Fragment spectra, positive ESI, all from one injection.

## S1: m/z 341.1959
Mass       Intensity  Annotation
95.0860    394        C7H11+
97.0653    999        C6H9O+
99.0445    367        C5H7O2+
101.0601   237        C5H9O2+
109.0651   303        C7H9O+
109.1015   268        C8H13+
115.0756   287        C6H11O2+
121.1014   342
123.0807   822
137.0962   372
Annotation: Best ion formula, uncertain: C18H29O6+. Eluted at 7.1 min.

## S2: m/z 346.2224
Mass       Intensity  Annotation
85.0653    999        C5H9O+
97.0652    858        C6H9O+
99.0445    995        C5H7O2+
101.0601   638        C5H9O2+
107.0859   683        C8H11+
109.1015   661        C8H13+
111.0807   946        C7H11O+
113.0600   616        C6H9O2+
123.0806   694
125.0962   640
Annotation: Ion formula C17H32NO6+; adduct and structure open. Eluted at 7.1 min.

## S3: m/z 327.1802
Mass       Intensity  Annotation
95.0861    683        C7H11+
97.0653    864        C6H9O+
99.0445    705        C5H7O2+
107.0859   677        C8H11+
109.0652   732        C7H9O+
109.1016   492        C8H13+
111.0808   529        C7H11O+
113.0601   664        C6H9O2+
123.0807   999
139.0754   528
Annotation: Best ion formula, uncertain: C17H27O6+. This ion alone may not settle the call. Eluted at 7.1 min.

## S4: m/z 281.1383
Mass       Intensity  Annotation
97.0652    300        C6H9O+ (loss of C9H12O4)
115.0756   226        C6H11O2+ (loss of C9H10O3)
123.0806   233
137.0961   352
139.0754   290
175.1118   236        C12H15O+ (loss of C3H6O4)
193.1223   999        C12H17O2+ (loss of C3H4O3)
235.1329   290        C14H19O3+ (loss of CH2O2)
245.1535   329
263.1640   333
Annotation: Ion formula C15H21O5+; adduct and structure open. Eluted at 7.1 min.

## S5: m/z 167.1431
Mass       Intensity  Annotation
81.0705    99         C6H9+ (loss of C5H10O)
83.0862    141        C6H11+ (loss of C5H8O)
85.0654    921        C5H9O+ (loss of C6H10)
93.0704    87         C7H9+ (loss of C4H10O)
107.0859   289        C8H11+ (loss of C3H8O)
109.1015   184        C8H13+ (loss of C3H6O)
121.1014   203
123.1170   834
149.1326   229        C11H17+ (loss of H2O)
167.1430   999        C11H19O+ (precursor)
Annotation: Ion formula C11H19O+; adduct and structure open. Eluted at 7.2 min.

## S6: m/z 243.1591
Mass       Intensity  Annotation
109.1016   147        C8H13+ (loss of C5H10O4)
113.0601   275        C6H9O2+ (loss of C7H14O2)
119.0858   160        C9H11+ (loss of C4H12O4)
121.1014   452
123.1171   246
151.1482   157
161.1325   631        C12H17+ (loss of CH6O4)
179.1431   999        C12H19O+ (loss of CH2O2 + H2O)
197.1538   240        C12H21O2+ (loss of CH2O2)
207.1381   229        C13H19O2+ (loss of 2 H2O)
Annotation: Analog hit: Dodecanedioic acid | O=C(O)CCCCCCCCCCC(=O)O | [M+H]+ | delta +12.0000 | +C. Formula C13H22O4, [M+H]+. The formula is firmer than the structure. Eluted at 7.2 min.

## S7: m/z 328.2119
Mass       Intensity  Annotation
107.0859   416        C8H11+
109.0652   443        C7H9O+
111.0444   505        C6H7O2+
123.0807   921
125.0599   440        C7H9O2+
139.0754   440
193.0860   531
217.1224   999        C14H17O2+ (loss of C3H13NO3)
275.1639   532
293.1743   567
Annotation: Ion C17H30NO5+, likely [M+NH4]+ of C17H26O5; structure open. Eluted at 7.2 min.

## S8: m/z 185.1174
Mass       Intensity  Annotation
81.0704    432        C6H9+ (loss of C4H8O3)
85.0653    172
93.0703    125        C7H9+ (loss of C3H8O3)
107.0859   432        C8H11+ (loss of C2H6O3)
109.0651   410        C7H9O+ (loss of C3H8O2)
121.1014   999
123.1169   982
125.0961   238
139.1117   303        C9H15O+ (loss of CH2O2)
167.1066   181        C10H15O2+ (loss of H2O)
Annotation: Level 3: related to the [M+H]+ ion of Loliolide, CC1(C)CC(O)CC2(C)OC(=O)C=C12, with -C (-12.0000 Da). Ion C10H17O3+, neutral C10H16O3. The scaffold is a hypothesis. Eluted at 7.2 min.

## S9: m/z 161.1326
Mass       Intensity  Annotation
79.0550    34         C6H7+ (loss of C6H10)
81.0706    84         C6H9+ (loss of C6H8)
91.0548    87         C7H7+ (loss of C5H10)
93.0705    46         C7H9+ (loss of C5H8)
105.0704   484        C8H9+ (loss of C4H8)
117.0703   27
119.0859   831        C9H11+ (loss of C3H6)
133.1014   360
143.0857   33
161.1326   999        C12H17+ (precursor)
Annotation: Ion formula C12H17+; adduct and structure open. Eluted at 7.3 min.

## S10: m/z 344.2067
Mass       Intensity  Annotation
95.0860    381        C7H11+
97.0653    486        C6H9O+
99.0445    745        C5H7O2+
109.0652   801        C7H9O+
113.0600   617        C6H9O2+
123.0807   644
155.0703   662        C8H11O3+ (loss of C9H19NO3)
231.1380   999        C15H19O2+ (loss of C2H11NO4)
249.1485   556        C15H21O3+ (loss of C2H9NO3)
291.1952   422
Annotation: Ion C17H30NO6+, likely [M+NH4]+ of C17H26O6; structure open. Eluted at 7.4 min.

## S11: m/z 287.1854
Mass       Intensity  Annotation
95.0860    278        C7H11+ (loss of C8H16O5)
107.0859   350        C8H11+ (loss of C7H16O5)
109.1015   399        C8H13+ (loss of C7H14O5)
147.1168   258
163.1481   262        C12H19+ (loss of C3H8O5)
205.1587   720        C14H21O+ (loss of CH6O4)
223.1692   999        C14H23O2+ (loss of CH2O2 + H2O)
233.1536   402        C15H21O2+ (loss of 3 H2O)
251.1641   338        C15H23O3+ (loss of 2 H2O)
269.1747   500        C15H25O4+ (loss of H2O)
Annotation: Ion formula C15H27O5+; adduct and structure open. Eluted at 7.4 min.

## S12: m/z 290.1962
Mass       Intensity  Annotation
85.0654    165        C5H9O+
95.0860    243        C7H11+ (loss of C7H17NO5)
97.0653    148        C6H9O+ (loss of C8H19NO4)
99.0445    999        C5H7O2+ (loss of C9H21NO3)
99.0809    164        C6H11O+ (loss of C8H17NO4)
109.1015   373        C8H13+ (loss of C6H15NO5)
115.0756   285        C6H11O2+ (loss of C8H17NO3)
121.1014   157
177.1274   201        C12H17O+ (loss of C2H11NO4)
255.1590   213        C14H23O4+ (loss of H2O + NH3)
Annotation: Ion C14H28NO5+, likely [M+NH4]+ of C14H24O5; structure open. Eluted at 7.4 min.

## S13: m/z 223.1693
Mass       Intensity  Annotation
95.0860    804        C7H11+ (loss of C7H12O2)
107.0859   932        C8H11+ (loss of C6H12O2)
121.1014   914
123.0806   730
147.1168   965
149.1325   628        C11H17+ (loss of C3H6O2)
163.1118   999        C11H15O+ (loss of C3H8O)
177.1274   828        C12H17O+ (loss of C2H6O)
205.1224   894
223.1689   797        C14H23O2+ (precursor)
Annotation: Ion formula C14H23O2+; adduct and structure open. Co-elutes with S11, which gives this ion as a fragment: possibly formed in the source. Eluted at 7.4 min.

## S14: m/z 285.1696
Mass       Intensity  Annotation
95.0860    719        C7H11+ (loss of C8H14O5)
97.0653    862        C6H9O+ (loss of C9H16O4)
101.0601   576        C5H9O2+ (loss of C10H16O3)
107.0859   750        C8H11+ (loss of C7H14O5)
109.0652   557        C7H9O+ (loss of C8H16O4)
109.1015   952        C8H13+ (loss of C7H12O5)
113.0600   612        C6H9O2+ (loss of C9H16O3)
121.1014   601
123.0807   999
139.0754   950
Annotation: Ion formula C15H25O5+; adduct and structure open. Eluted at 7.4 min.

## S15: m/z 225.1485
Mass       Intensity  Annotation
95.0860    463        C7H11+ (loss of C6H10O3)
107.0859   687        C8H11+ (loss of C5H10O3)
109.1015   463        C8H13+ (loss of C5H8O3)
119.0857   563        C9H11+ (loss of C4H10O3)
121.1013   468
123.0806   480
147.1168   554
161.1325   999        C12H17+ (loss of CH2O2 + H2O)
189.1274   613        C13H17O+ (loss of 2 H2O)
207.1380   758        C13H19O2+ (loss of H2O)
Annotation: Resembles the [M+H]+ spectrum of 7-methylidene-10-oxo-4-propan-2-ylundec-5-enoic acid (C=C(C=CC(CCC(=O)O)C(C)C)CCC(C)=O, m/z 253.1798); the precursor differs by -C2H4. Formula C13H20O3, [M+H]+. The link is tentative. Eluted at 7.4 min.

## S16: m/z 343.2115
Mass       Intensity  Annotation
95.0860    947        C7H11+
97.0653    876        C6H9O+
107.0859   590        C8H11+
109.1015   827        C8H13+
121.1014   578
123.0807   764
135.1169   999
191.1794   747        C14H23+ (loss of C4H8O6)
209.1900   652        C14H25O+ (loss of C4H6O5)
307.1905   559        C18H27O4+ (loss of 2 H2O)
Annotation: Best ion formula, uncertain: C18H31O6+. Eluted at 7.4 min.

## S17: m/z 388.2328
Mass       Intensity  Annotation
95.0860    380        C7H11+
97.0653    999        C6H9O+
99.0445    368        C5H7O2+
99.0809    709        C6H11O+
109.0651   559        C7H9O+
113.0600   802        C6H9O2+
115.0756   846        C6H11O2+
123.0807   538
127.0755   985        C7H11O2+
169.0860   446        C9H13O3+
Annotation: Ion C19H34NO7+, likely [M+NH4]+ of C19H30O7; structure open. Eluted at 7.5 min.

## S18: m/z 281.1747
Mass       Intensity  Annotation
95.0860    643        C7H11+ (loss of C9H14O4)
99.0445    681
107.0859   936        C8H11+ (loss of C8H14O4)
109.0652   731        C7H9O+ (loss of C9H16O3)
121.1014   647
123.0807   999
203.1431   761
245.1539   634        C16H21O2+ (loss of 2 H2O)
263.1645   637        C16H23O3+ (loss of H2O)
281.1747   607        C16H25O4+ (precursor)
Annotation: Level 3: related to the [M+H-H2O]+ ion of 5-hydroxyculmorin, CC1(C)C(O)CCC2(C)C3C(O)CC2(C)C(O)C31, with +CO2 (+43.9898 Da). Ion formula C16H25O4+. Treat the relationship as a lead only. Eluted at 7.5 min.

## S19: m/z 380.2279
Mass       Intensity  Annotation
93.0705    128        C7H9+
95.0861    225        C7H11+
97.0653    999        C6H9O+
99.0445    643        C5H7O2+
101.0602   350        C5H9O2+
111.0808   363        C7H11O+
113.0601   689        C6H9O2+
115.0757   174        C6H11O2+
121.1015   135
123.0807   375
Annotation: Ion C17H34NO8+, likely [M+NH4]+ of C17H30O8; structure open. Eluted at 7.5 min.

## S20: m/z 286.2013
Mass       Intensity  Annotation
113.0600   212        C6H9O2+ (loss of C9H19NO2)
121.1014   297
141.0910   375        C8H13O2+ (loss of C7H15NO2)
163.1481   200        C12H19+ (loss of C3H9NO4)
173.1325   595        C13H17+ (loss of C2H11NO4)
191.1430   999        C13H19O+ (loss of C2H9NO3)
209.1535   576        C13H21O2+ (loss of C2H7NO2)
233.1535   720        C15H21O2+ (loss of 2 H2O + NH3)
251.1641   430        C15H23O3+ (loss of H2O + NH3)
269.1745   216
Annotation: Ion C15H28NO4+, likely [M+NH4]+ of C15H24O4; structure open. Eluted at 7.5 min.

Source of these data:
Source given for the study: environmental samples
Acquired on: Q Exactive
Study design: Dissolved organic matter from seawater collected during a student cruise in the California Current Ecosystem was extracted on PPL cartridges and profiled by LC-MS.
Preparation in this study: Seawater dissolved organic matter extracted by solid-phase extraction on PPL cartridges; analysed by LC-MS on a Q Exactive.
Material: seawater dissolved organic matter
Setting: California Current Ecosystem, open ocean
Extract: solid-phase extraction, PPL cartridge
Data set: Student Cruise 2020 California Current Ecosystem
